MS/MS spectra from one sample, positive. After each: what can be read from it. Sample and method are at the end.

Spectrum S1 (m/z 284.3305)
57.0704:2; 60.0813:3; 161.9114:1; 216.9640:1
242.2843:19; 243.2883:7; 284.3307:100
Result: Peaks explained: 242.2843 C16H36N+, 60.0813 C3H10N+, 57.0704 C4H9+. Composition C19H42N+; not identified further. Class: Organonitrogen compounds. Confidence 1.00. It comes off at 3.8 min.

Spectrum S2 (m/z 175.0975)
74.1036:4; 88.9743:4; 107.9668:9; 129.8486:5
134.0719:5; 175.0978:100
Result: No confident match or formula. It comes off at 4.0 min.

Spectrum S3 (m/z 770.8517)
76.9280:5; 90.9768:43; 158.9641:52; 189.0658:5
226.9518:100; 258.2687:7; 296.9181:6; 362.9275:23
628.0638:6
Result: Not annotated. It comes off at 4.0 min.

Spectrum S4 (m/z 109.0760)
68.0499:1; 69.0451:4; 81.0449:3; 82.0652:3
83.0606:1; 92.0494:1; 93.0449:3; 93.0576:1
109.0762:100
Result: Tentative composition C6H9N2+. May be an in-source fragment. Confidence 0.85. It comes off at 4.0 min.

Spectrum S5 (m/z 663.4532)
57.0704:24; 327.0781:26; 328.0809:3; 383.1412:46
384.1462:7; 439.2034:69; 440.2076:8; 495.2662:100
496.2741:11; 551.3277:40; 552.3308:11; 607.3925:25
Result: Assigned ions: 495.2662 C30H40O4P+, 439.2034 C26H32O4P+, 383.1412 C22H24O4P+. Composition C42H64O4P+; not identified further. Class: Organic phosphoric acids and derivatives. Confidence 0.95. It comes off at 4.1 min.

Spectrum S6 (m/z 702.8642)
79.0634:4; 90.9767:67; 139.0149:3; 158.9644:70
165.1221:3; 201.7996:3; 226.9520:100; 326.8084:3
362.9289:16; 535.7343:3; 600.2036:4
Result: Unassigned. It comes off at 4.1 min.

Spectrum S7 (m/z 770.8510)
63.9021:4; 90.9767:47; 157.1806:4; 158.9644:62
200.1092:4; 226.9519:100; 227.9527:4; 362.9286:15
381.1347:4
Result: Unassigned. It comes off at 4.6 min.

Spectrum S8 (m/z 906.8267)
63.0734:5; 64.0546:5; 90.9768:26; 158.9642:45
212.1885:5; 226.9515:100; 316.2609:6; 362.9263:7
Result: Not annotated. It comes off at 5.1 min.

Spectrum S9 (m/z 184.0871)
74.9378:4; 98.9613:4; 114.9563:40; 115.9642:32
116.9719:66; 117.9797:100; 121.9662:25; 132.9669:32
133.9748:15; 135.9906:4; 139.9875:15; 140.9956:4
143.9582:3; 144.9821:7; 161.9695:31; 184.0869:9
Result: Unassigned. It comes off at 5.6 min.

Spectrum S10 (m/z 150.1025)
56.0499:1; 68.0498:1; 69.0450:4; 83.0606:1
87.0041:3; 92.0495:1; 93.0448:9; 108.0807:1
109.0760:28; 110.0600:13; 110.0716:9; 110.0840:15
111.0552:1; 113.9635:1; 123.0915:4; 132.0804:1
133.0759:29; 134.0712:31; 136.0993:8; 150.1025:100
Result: Assigned ions: 134.0712 C7H8N3+, 133.0759 C8H9N2+. Composition C8H12N3+; not identified further. Confidence 1.00. It comes off at 5.8 min.
